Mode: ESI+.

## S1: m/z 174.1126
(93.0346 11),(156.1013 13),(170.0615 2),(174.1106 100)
Ion C8H16NO3+, likely [M+H]+ of C8H15NO3; structure open. Observed at 160 s.
Chance of each structure for C8H15NO3 [M+H]+: 0.36 swainsonine, OC1CN2CCCC(O)C2C1O; 0.64 none of these
Peak formulas, by exact mass: 93.0346 = C6H5O+; 156.1013 = C8H14NO2+; 174.1106 = C8H16NO3+ precursor

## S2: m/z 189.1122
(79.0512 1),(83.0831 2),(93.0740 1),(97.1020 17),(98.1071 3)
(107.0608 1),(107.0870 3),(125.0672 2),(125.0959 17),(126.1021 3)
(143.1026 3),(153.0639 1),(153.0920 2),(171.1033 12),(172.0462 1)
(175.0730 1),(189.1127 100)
C9H16O4, seen as [M+H]+. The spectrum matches Azelaic acid, O=C(O)CCCCCCCC(=O)O (MSI level 2). Lipid shorthand: FA 9:1;O2. (Lipids and lipid-like molecules / Fatty Acyls). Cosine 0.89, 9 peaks. Observed at 185 s.
Peak formulas, by exact mass: 97.1020 = C7H13+; 107.0870 = C8H11+; 125.0959 = C8H13O+; 153.0920 = C9H13O2+; 171.1033 = C9H15O3+; 189.1127 = C9H17O4+ precursor

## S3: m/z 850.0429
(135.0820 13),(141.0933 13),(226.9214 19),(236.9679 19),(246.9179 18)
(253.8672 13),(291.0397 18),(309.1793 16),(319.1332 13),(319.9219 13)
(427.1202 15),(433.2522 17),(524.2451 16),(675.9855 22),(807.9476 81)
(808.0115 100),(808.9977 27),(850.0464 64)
No annotation. Observed at 207 s.

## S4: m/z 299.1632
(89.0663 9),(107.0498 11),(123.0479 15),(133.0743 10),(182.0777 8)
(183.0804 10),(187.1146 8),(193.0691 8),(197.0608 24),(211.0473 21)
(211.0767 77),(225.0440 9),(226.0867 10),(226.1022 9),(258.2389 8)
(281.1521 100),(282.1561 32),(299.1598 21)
The ion is C19H23O3+. Observed at 217 s.
Chance of each structure for C19H22O3 [M+H]+: 0.10 Deoxyneocryptotanshinone, CC(C)C1=C(O)c2ccc3c(c2C(=O)C1=O)CCCC3(C)C; 0.07 4-methoxy-3-pentyl-2-phenylbenzoic acid, CCCCCc1c(OC)ccc(C(=O)O)c1-c1ccccc1; 0.05 CC1COC2c3ccc4c(c3C(=O)C(=O)C12)CCCC4(C)C; 0.78 none of these
Peak formulas, by exact mass: 107.0498 = C7H7O+; 183.0804 = C13H11O+; 197.0608 = C13H9O2+; 211.0767 = C14H11O2+; 281.1521 = C19H21O2+

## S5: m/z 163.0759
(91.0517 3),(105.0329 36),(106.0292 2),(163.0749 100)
The ion is C10H11O2+. May be an in-source fragment. Observed at 237 s.
Peak formulas, by exact mass: 105.0329 = C7H5O+; 163.0749 = C10H11O2+ precursor

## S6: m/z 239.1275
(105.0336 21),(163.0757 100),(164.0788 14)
Ion C13H19O4+, likely [M+H]+ of C13H18O4; structure open. Class: Benzene and substituted derivatives. Observed at 237 s.
Chance of each structure for C13H18O4 [M+H]+: 0.30 1-(2-hydroxypropoxy)propan-2-yl benzoate, CC(O)COCC(C)OC(=O)c1ccccc1; 0.12 3-(3-hydroxypropoxy)propyl benzoate, O=C(OCCCOCCCO)c1ccccc1; 0.06 2-(2-hydroxypropoxy)propyl benzoate, CC(O)COC(C)COC(=O)c1ccccc1; 0.06 1-(1-hydroxypropan-2-yloxy)propan-2-yl benzoate, CC(CO)OCC(C)OC(=O)c1ccccc1; 0.03 2-(1-hydroxypropan-2-yloxy)propyl benzoate, CC(CO)OC(C)COC(=O)c1ccccc1; 0.43 none of these
Peak formulas, by exact mass: 105.0336 = C7H5O+; 163.0757 = C10H11O2+

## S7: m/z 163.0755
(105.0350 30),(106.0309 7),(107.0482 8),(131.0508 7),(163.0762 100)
The ion is C10H11O2+. May be an in-source fragment. Observed at 238 s.
Peak formulas, by exact mass: 105.0350 = C7H5O+; 107.0482 = C7H7O+; 131.0508 = C9H7O+; 163.0762 = C10H11O2+ precursor

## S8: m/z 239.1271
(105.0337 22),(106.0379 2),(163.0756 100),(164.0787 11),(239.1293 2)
Ion C13H19O4+, likely [M+H]+ of C13H18O4; structure open. Class: Benzene and substituted derivatives. Observed at 242 s.
Chance of each structure for C13H18O4 [M+H]+: 0.30 1-(2-hydroxypropoxy)propan-2-yl benzoate, CC(O)COCC(C)OC(=O)c1ccccc1; 0.12 3-(3-hydroxypropoxy)propyl benzoate, O=C(OCCCOCCCO)c1ccccc1; 0.06 2-(2-hydroxypropoxy)propyl benzoate, CC(O)COC(C)COC(=O)c1ccccc1; 0.06 1-(1-hydroxypropan-2-yloxy)propan-2-yl benzoate, CC(CO)OCC(C)OC(=O)c1ccccc1; 0.03 2-(1-hydroxypropan-2-yloxy)propyl benzoate, CC(CO)OC(C)COC(=O)c1ccccc1; 0.43 none of these
Peak formulas, by exact mass: 105.0337 = C7H5O+; 163.0756 = C10H11O2+; 239.1293 = C13H19O4+ precursor

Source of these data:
Sample origin: Homo sapiens
Instrument: maXis
This injection: method: reverse phase C18, positive ESI, maXis II; clinical group: deceased; treatment: decomposition of donor body outdoors; material: skin swab; extract: 80% methanol
Title: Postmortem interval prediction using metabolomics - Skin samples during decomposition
